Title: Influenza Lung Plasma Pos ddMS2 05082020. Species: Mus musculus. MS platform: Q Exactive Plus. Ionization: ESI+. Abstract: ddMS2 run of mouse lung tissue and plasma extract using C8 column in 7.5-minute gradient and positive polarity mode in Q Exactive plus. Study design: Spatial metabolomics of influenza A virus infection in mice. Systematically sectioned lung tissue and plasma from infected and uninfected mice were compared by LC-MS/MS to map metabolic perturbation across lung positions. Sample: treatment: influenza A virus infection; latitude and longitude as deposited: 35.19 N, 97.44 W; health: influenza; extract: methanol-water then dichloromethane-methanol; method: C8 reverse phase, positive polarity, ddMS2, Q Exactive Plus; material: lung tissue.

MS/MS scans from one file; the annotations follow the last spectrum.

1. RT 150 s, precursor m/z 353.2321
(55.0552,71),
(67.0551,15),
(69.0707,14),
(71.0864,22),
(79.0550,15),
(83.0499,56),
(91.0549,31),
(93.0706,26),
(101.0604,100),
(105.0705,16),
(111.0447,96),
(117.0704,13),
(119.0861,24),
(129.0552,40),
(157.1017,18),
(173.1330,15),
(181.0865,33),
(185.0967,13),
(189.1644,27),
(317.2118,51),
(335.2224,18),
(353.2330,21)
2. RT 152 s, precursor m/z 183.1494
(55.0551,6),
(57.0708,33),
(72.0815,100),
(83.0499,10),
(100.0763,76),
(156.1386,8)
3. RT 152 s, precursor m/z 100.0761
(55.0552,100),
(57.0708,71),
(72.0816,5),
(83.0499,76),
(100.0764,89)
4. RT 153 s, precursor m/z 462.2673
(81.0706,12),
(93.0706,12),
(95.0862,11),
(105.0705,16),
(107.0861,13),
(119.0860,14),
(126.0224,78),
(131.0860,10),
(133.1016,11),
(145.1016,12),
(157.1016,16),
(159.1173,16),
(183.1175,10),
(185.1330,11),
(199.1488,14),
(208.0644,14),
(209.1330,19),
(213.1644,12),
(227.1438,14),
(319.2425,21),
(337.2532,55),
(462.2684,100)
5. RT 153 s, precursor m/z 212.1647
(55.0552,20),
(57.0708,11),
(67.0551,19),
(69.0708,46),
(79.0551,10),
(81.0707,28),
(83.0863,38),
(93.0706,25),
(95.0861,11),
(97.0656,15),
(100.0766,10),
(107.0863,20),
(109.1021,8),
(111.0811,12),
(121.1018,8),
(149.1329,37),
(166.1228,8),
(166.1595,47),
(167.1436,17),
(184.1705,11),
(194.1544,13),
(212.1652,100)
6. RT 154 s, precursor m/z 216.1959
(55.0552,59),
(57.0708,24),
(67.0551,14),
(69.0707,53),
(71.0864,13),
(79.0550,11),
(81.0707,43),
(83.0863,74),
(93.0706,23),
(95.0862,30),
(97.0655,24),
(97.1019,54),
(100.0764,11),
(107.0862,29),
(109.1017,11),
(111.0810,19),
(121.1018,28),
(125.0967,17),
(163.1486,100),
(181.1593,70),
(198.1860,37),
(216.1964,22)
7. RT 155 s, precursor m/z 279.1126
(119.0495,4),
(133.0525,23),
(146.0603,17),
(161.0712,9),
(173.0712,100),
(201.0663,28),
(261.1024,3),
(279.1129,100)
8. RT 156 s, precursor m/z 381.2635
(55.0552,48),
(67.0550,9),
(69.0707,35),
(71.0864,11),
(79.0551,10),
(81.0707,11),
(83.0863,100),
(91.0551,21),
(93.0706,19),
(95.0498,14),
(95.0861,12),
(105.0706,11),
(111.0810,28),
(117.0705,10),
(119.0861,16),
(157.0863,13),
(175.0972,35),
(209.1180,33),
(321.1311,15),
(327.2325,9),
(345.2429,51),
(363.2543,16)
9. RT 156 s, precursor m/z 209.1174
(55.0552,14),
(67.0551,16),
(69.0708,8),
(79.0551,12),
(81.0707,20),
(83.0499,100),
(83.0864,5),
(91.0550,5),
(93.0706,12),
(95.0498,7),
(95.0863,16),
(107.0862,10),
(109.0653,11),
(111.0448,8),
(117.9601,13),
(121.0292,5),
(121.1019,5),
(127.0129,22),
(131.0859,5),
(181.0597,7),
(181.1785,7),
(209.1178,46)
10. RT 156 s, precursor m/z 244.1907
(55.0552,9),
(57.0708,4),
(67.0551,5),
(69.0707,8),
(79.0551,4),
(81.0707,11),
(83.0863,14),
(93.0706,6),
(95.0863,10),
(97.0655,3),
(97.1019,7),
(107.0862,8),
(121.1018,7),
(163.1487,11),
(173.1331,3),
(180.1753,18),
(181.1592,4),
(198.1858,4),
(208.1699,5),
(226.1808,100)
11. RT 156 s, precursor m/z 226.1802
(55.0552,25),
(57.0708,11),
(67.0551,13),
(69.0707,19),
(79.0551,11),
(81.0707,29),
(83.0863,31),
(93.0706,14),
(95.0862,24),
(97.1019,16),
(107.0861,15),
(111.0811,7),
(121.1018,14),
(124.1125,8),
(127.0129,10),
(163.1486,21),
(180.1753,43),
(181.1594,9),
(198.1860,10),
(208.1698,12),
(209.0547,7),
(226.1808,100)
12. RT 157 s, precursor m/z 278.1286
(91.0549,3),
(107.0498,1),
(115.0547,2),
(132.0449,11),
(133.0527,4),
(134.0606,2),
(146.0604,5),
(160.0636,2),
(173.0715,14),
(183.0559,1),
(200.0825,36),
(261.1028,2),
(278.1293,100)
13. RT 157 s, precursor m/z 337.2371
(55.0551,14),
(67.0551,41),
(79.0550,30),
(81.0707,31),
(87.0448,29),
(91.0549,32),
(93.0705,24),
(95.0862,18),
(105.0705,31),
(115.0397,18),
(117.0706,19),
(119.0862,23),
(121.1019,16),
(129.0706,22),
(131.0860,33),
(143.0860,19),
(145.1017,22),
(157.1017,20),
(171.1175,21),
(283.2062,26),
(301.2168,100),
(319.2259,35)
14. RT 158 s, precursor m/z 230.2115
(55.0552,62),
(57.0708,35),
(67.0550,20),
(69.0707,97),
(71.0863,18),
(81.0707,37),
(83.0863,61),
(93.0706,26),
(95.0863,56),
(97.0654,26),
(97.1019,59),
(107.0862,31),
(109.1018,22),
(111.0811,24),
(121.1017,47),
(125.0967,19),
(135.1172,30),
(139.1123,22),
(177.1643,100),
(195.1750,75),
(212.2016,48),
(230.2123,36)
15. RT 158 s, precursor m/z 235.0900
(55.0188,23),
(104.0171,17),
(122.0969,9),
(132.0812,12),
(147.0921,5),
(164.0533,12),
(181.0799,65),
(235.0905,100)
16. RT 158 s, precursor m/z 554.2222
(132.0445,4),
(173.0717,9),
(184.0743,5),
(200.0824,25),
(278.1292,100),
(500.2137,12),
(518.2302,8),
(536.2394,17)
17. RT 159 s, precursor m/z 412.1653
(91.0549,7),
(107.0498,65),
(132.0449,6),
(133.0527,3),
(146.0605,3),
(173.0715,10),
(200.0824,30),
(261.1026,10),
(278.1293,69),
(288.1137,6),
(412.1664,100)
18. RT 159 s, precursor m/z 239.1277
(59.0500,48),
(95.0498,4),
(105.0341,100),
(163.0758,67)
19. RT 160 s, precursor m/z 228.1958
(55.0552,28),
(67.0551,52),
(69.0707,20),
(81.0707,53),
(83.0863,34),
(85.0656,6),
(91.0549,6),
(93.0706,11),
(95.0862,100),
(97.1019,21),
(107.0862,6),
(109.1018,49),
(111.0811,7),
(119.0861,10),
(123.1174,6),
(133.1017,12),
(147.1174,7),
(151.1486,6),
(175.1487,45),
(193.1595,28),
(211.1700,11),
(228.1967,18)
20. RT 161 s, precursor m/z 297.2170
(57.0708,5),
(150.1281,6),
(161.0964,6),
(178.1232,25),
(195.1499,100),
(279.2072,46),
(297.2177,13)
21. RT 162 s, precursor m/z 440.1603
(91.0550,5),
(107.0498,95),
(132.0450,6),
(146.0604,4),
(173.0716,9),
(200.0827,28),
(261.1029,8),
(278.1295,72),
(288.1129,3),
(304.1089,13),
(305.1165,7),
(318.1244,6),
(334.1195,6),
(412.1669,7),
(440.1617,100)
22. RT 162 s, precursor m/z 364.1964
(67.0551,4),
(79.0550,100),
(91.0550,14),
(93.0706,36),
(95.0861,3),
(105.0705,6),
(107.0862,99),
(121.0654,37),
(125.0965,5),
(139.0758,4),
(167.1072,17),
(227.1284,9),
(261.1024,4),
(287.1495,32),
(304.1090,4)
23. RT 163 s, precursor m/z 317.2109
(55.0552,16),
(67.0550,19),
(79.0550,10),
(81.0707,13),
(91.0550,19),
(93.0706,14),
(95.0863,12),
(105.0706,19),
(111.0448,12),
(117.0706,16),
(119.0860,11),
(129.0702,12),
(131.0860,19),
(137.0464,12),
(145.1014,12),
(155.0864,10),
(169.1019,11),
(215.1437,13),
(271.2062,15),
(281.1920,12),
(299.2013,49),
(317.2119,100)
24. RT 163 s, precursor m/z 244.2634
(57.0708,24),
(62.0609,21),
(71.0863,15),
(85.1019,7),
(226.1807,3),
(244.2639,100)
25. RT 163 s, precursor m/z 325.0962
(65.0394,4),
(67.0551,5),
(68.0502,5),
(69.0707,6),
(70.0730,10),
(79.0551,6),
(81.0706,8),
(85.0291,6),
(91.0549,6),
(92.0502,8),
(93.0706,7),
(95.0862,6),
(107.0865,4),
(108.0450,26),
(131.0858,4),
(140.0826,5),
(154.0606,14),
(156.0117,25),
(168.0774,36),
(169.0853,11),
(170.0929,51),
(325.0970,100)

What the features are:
1 (353.2321): The ion is C20H33O5+.
Peak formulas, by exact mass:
353.2330 precursor
335.2224 C20H31O4+
317.2118 C20H29O3+
189.1644 C14H21+
185.0967 C13H13O+
181.0865 C10H13O3+
173.1330 C13H17+
157.1017 C12H13+
129.0552 C6H9O3+
119.0861 C9H11+
117.0704 C9H9+
111.0447 C6H7O2+
105.0705 C8H9+
101.0604 C5H9O2+
93.0706 C7H9+
91.0549 C7H7+
83.0499 C5H7O+
79.0550 C6H7+
71.0864 C5H11+
69.0707 C5H9+
67.0551 C5H7+
55.0552 C4H7+
2 (183.1494): The ion is C10H19N2O+.
Peak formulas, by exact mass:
156.1386 C9H18NO+
100.0763 C5H10NO+
83.0499 C5H7O+
72.0815 C4H10N+
57.0708 C4H9+
55.0551 C4H7+
3 (100.0761): The ion is C5H10NO+.
Peak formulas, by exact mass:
100.0764 precursor
83.0499 C5H7O+
72.0816 C4H10N+
57.0708 C4H9+
55.0552 C4H7+
4 (462.2673): Level 3: related to the [M+H-2H2O]+ ion of Taurocholic acid, CC(CCC(=O)NCCS(=O)(=O)O)C1CCC2C3C(O)CC4CC(O)CCC4(C)C3CC(O)C12C, with -H2O (-18.0106 Da). (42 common, 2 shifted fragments) Ion formula C26H40NO4S+. The scaffold is a hypothesis.
Peak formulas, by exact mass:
462.2684 precursor
337.2532 C24H33O+
213.1644 C16H21+
209.1330 C16H17+
208.0644 C7H14NO4S+
199.1488 C15H19+
185.1330 C14H17+
183.1175 C14H15+
159.1173 C12H15+
157.1016 C12H13+
145.1016 C11H13+
133.1016 C10H13+
131.0860 C10H11+
126.0224 C2H8NO3S+
119.0860 C9H11+
107.0861 C8H11+
105.0705 C8H9+
95.0862 C7H11+
93.0706 C7H9+
81.0706 C6H9+
5 (212.1647): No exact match. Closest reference: Dodecanedioic acid, O=C(O)CCCCCCCCCCC(=O)O ([M+H-H2O]+ 213.1485), shifted by -0.9840 (+HN -O). (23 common, 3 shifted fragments) Ion formula C12H22NO2+. The formula is firmer than the structure.
Peak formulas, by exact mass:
212.1652 precursor
167.1436 C11H19O+
166.1595 C11H20N+
149.1329 C11H17+
121.1018 C9H13+
111.0811 C7H11O+
109.1021 C8H13+
107.0863 C8H11+
97.0656 C6H9O+
95.0861 C7H11+
93.0706 C7H9+
83.0863 C6H11+
81.0707 C6H9+
79.0551 C6H7+
69.0708 C5H9+
67.0551 C5H7+
57.0708 C4H9+
55.0552 C4H7+
6 (216.1959): The ion is C12H26NO2+. Class: Fatty Acyls.
Peak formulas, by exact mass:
216.1964 precursor
198.1860 C12H24NO+
181.1593 C12H21O+
163.1486 C12H19+
121.1018 C9H13+
111.0810 C7H11O+
109.1017 C8H13+
107.0862 C8H11+
100.0764 C5H10NO+
97.1019 C7H13+
97.0655 C6H9O+
95.0862 C7H11+
93.0706 C7H9+
83.0863 C6H11+
81.0707 C6H9+
79.0550 C6H7+
71.0864 C5H11+
69.0707 C5H9+
67.0551 C5H7+
57.0708 C4H9+
55.0552 C4H7+
7 (279.1126): C17H15N2O2+; most likely C17H14N2O2 as [M+H]+. No structure assigned.
Structure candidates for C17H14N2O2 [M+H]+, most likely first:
3-benzyl-5-(4-hydroxyphenyl)-1H-pyrazin-2-one, O=c1[nH]cc(-c2ccc(O)cc2)nc1Cc1ccccc1 0.15
something else 0.85
Peak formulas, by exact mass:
279.1129 precursor
201.0663 C11H9N2O2+
173.0712 C10H9N2O+
161.0712 C9H9N2O+
146.0603 C9H8NO+
133.0525 C8H7NO+•
8 (381.2635): The ion is C22H37O5+. Class: Fatty Acyls. Estimated probability 0.99.
Peak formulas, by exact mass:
363.2543 C22H35O4+
327.2325 C22H31O2+
209.1180 C12H17O3+
175.0972 C8H15O4+
157.0863 C8H13O3+
119.0861 C9H11+
117.0705 C9H9+
111.0810 C7H11O+
105.0706 C8H9+
95.0861 C7H11+
95.0498 C6H7O+
93.0706 C7H9+
91.0551 C7H7+
83.0863 C6H11+
81.0707 C6H9+
79.0551 C6H7+
71.0864 C5H11+
69.0707 C5H9+
67.0550 C5H7+
55.0552 C4H7+
9 (209.1174): The ion is C12H17O3+.
Peak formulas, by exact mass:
209.1178 precursor
131.0859 C10H11+
121.1019 C9H13+
121.0292 C7H5O2+
111.0448 C6H7O2+
109.0653 C7H9O+
107.0862 C8H11+
95.0863 C7H11+
95.0498 C6H7O+
93.0706 C7H9+
91.0550 C7H7+
83.0864 C6H11+
83.0499 C5H7O+
81.0707 C6H9+
79.0551 C6H7+
69.0708 C5H9+
67.0551 C5H7+
55.0552 C4H7+
10 (244.1907): C13H26NO3+; most likely C13H25NO3 as [M+H]+. No structure assigned. Class: Fatty Acyls. Estimated probability 0.99.
Structure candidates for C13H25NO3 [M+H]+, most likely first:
13-amino-13-oxotridecanoic acid, NC(=O)CCCCCCCCCCCC(=O)O (in silico) 0.21
something else 0.79
Peak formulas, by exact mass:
226.1808 C13H24NO2+
208.1699 C13H22NO+
198.1858 C12H24NO+
181.1592 C12H21O+
180.1753 C12H22N+
163.1487 C12H19+
121.1018 C9H13+
107.0862 C8H11+
97.1019 C7H13+
95.0863 C7H11+
93.0706 C7H9+
83.0863 C6H11+
81.0707 C6H9+
69.0707 C5H9+
67.0551 C5H7+
57.0708 C4H9+
55.0552 C4H7+
11 (226.1802): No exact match. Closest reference: FA 13:1;O2 ([M+H-H2O]+ 227.1642), shifted by -0.9840 (+HN -O). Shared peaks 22, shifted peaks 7. Ion formula C13H24NO2+. Suggests O replaced by NH (such as acid to amide). The formula is firmer than the structure. Possibly an in-source product of 10.
Peak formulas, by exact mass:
226.1808 precursor
181.1594 C12H21O+
180.1753 C12H22N+
163.1486 C12H19+
124.1125 C8H14N+
121.1018 C9H13+
111.0811 C7H11O+
107.0861 C8H11+
97.1019 C7H13+
95.0862 C7H11+
93.0706 C7H9+
83.0863 C6H11+
81.0707 C6H9+
79.0551 C6H7+
69.0707 C5H9+
67.0551 C5H7+
57.0708 C4H9+
55.0552 C4H7+
12 (278.1286): [M+H]+ of C17H15N3O. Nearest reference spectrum Coelenteramine, Nc1ncc(-c2ccc(O)cc2)nc1Cc1ccccc1; the fit is partial, so an isomer is as likely. Belongs to Phenols. Co-elutes with 16, which gives this ion as a fragment: possibly formed in the source.
Peak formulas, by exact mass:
278.1293 precursor
261.1028 C17H13N2O+
200.0825 C11H10N3O+
173.0715 C10H9N2O+
146.0604 C9H8NO+
132.0449 C8H6NO+
13 (337.2371): The ion is C20H33O4+.
Structure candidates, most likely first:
dinoprost, CCCCCC(O)C=CC1C(O)CC(O)C1CC=CCCCC(=O)O as [M+H-H2O]+ 0.30
PGB1, CCCCCC(O)C=CC1=C(CCCCCCC(=O)O)C(=O)CC1 as [M+H]+ 0.26
Prostaglandin F2-alpha 1,11-lactone, CCCCCC(O)C=CC1C2CC(O)C1CC=CCCCC(=O)O2 as [M+H]+ 0.04
something else 0.40
Peak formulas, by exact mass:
301.2168 C20H29O2+
283.2062 C20H27O+
171.1175 C13H15+
157.1017 C12H13+
145.1017 C11H13+
143.0860 C11H11+
131.0860 C10H11+
129.0706 C10H9+
121.1019 C9H13+
119.0862 C9H11+
117.0706 C9H9+
115.0397 C5H7O3+
105.0705 C8H9+
95.0862 C7H11+
93.0705 C7H9+
91.0549 C7H7+
87.0448 C4H7O2+
81.0707 C6H9+
79.0550 C6H7+
67.0551 C5H7+
55.0551 C4H7+
14 (230.2115): The ion is C13H28NO2+.
Peak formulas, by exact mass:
230.2123 precursor
212.2016 C13H26NO+
195.1750 C13H23O+
177.1643 C13H21+
135.1172 C10H15+
125.0967 C8H13O+
121.1017 C9H13+
111.0811 C7H11O+
109.1018 C8H13+
107.0862 C8H11+
97.1019 C7H13+
97.0654 C6H9O+
95.0863 C7H11+
93.0706 C7H9+
83.0863 C6H11+
81.0707 C6H9+
71.0863 C5H11+
69.0707 C5H9+
67.0550 C5H7+
57.0708 C4H9+
55.0552 C4H7+
15 (235.0900): C12H15N2OS+; most likely C12H14N2OS as [M+H]+. No structure assigned. Estimated probability 0.98.
Structure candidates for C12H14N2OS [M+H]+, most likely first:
2-(2,6-dimethylphenyl)imino-1,3-thiazinan-4-one, Cc1cccc(C)c1N=C1NC(=O)CCS1 0.49
2-(2,4-dimethylphenyl)imino-1,3-thiazinan-4-one, Cc1ccc(N=C2NC(=O)CCS2)c(C)c1 0.13
something else 0.38
Peak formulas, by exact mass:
235.0905 precursor
181.0799 C9H13N2S+
164.0533 C9H10NS+
147.0921 C9H11N2+
132.0812 C9H10N+
122.0969 C8H12N+
104.0171 C3H6NOS+
55.0188 C3H3O+
16 (554.2222): Unknown.
17 (412.1653): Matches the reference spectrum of Coelenteramide. Formula C25H21N3O3, ion [M+H]+, structure O=C(Cc1ccc(O)cc1)Nc1ncc(-c2ccc(O)cc2)nc1Cc1ccccc1. Compound class: Benzene and substituted derivatives.
Peak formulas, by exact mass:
412.1664 precursor
288.1137 C18H14N3O+
278.1293 C17H16N3O+ (piece *Nc1ncc(-c2ccc(O)cc2)nc1Cc1ccccc1)
200.0824 C11H10N3O+
107.0498 C7H7O+ hydroxybenzyl
91.0549 C7H7+ benzyl/tropylium
18 (239.1277): C13H19O4+; most likely C13H18O4 as [M+H]+. No structure assigned. Estimated probability 0.98.
Structure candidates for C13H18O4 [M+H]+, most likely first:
2-[2-(2-methoxyethoxy)ethoxy]-1-phenylethanone, COCCOCCOCC(=O)c1ccccc1 0.14
1-(2-hydroxypropoxy)propan-2-yl benzoate, CC(O)COCC(C)OC(=O)c1ccccc1 0.09
something else 0.77
Peak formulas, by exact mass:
163.0758 C10H11O2+
105.0341 C7H5O+
59.0500 C3H7O+
19 (228.1958): The ion is C13H26NO2+. Estimated probability 1.00.
Peak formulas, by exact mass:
228.1967 precursor
211.1700 C13H23O2+
193.1595 C13H21O+
175.1487 C13H19+
151.1486 C11H19+
147.1174 C11H15+
133.1017 C10H13+
123.1174 C9H15+
119.0861 C9H11+
111.0811 C7H11O+
109.1018 C8H13+
107.0862 C8H11+
97.1019 C7H13+
95.0862 C7H11+
93.0706 C7H9+
91.0549 C7H7+
85.0656 C5H9O+
83.0863 C6H11+
81.0707 C6H9+
69.0707 C5H9+
67.0551 C5H7+
55.0552 C4H7+
20 (297.2170): The ion is C16H29N2O3+.
Peak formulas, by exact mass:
297.2177 precursor
279.2072 C16H27N2O2+
195.1499 C11H19N2O+
178.1232 C11H16NO+
161.0964 C11H13O+
150.1281 C10H16N+
57.0708 C4H9+
21 (440.1603): C26H22N3O4+; most likely C26H21N3O4 as [M+H]+. No structure assigned.
Structure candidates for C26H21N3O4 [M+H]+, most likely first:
C2-hydroxy-coelenterazine, O=C1N2C=C(c3ccc(O)cc3)N=C(Cc3ccccc3)C2=NC1(O)Cc1ccc(O)cc1 0.30
Yellow compound, O=C1C(Cc2ccc(O)cc2)=NC2=C(Cc3ccccc3)N=C(c3ccc(O)cc3)C(O)N12 0.10
coelenterazine h dioxetanone, O=C1OOC1(Cc1ccccc1)Nc1ncc(-c2ccc(O)cc2)nc1Cc1ccccc1 0.05
something else 0.55
Peak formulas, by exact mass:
440.1617 precursor
412.1669 C25H22N3O3+
334.1195 C19H16N3O3+
318.1244 C19H16N3O2+
304.1089 C18H14N3O2+
278.1295 C17H16N3O+
261.1029 C17H13N2O+
200.0827 C11H10N3O+
173.0716 C10H9N2O+
132.0450 C8H6NO+
107.0498 C7H7O+
91.0550 C7H7+
22 (364.1964): C16H30NO8+; most likely C16H26O8 as [M+NH4]+. No structure assigned. Class: Carboxylic acids and derivatives. Estimated probability 0.98.
Structure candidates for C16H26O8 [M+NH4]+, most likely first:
3,6,8-triacetyloxyoctyl acetate, CC(=O)OCCC(CCC(CCOC(C)=O)OC(C)=O)OC(C)=O 0.17
[6-acetyloxy-2,5-bis(acetyloxymethyl)hexyl] acetate, CC(=O)OCC(CCC(COC(C)=O)COC(C)=O)COC(C)=O 0.09
2,7,8-triacetyloxyoctyl acetate, CC(=O)OCC(CCCCC(COC(C)=O)OC(C)=O)OC(C)=O 0.08
(3,5,6-triacetyloxy-2-methylheptyl) acetate, CC(=O)OCC(C)C(CC(OC(C)=O)C(C)OC(C)=O)OC(C)=O 0.08
something else 0.58
Peak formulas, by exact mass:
287.1495 C14H23O6+
227.1284 C12H19O4+
167.1072 C10H15O2+
139.0758 C8H11O2+
125.0965 C8H13O+
121.0654 C8H9O+
107.0862 C8H11+
105.0705 C8H9+
93.0706 C7H9+
91.0550 C7H7+
79.0550 C6H7+
67.0551 C5H7+
23 (317.2109): The ion is C20H29O3+.
Peak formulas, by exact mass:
317.2119 precursor
299.2013 C20H27O2+
281.1920 C20H25O+
271.2062 C19H27O+
215.1437 C15H19O+
169.1019 C13H13+
155.0864 C12H11+
145.1014 C11H13+
131.0860 C10H11+
129.0702 C10H9+
119.0860 C9H11+
117.0706 C9H9+
111.0448 C6H7O2+
105.0706 C8H9+
95.0863 C7H11+
93.0706 C7H9+
91.0550 C7H7+
81.0707 C6H9+
79.0550 C6H7+
67.0550 C5H7+
55.0552 C4H7+
24 (244.2634): The ion is C15H34NO+.
Peak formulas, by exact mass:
244.2639 precursor
85.1019 C6H13+
71.0863 C5H11+
62.0609 C2H8NO+
57.0708 C4H9+
25 (325.0962): The ion is C13H17N4O4S+. Class: Benzene and substituted derivatives. Estimated probability 0.99.
Peak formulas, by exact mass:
325.0970 precursor
170.0929 C7H12N3O2+
169.0853 C7H11N3O2+•
168.0774 C7H10N3O2+
156.0117 C6H6NO2S+
140.0826 C6H10N3O+
131.0858 C10H11+
108.0450 C6H6NO+
107.0865 C8H11+
95.0862 C7H11+
93.0706 C7H9+
92.0502 C6H6N+
91.0549 C7H7+
85.0291 C4H5O2+
81.0706 C6H9+
79.0551 C6H7+
69.0707 C5H9+
68.0502 C4H6N+
67.0551 C5H7+
65.0394 C5H5+
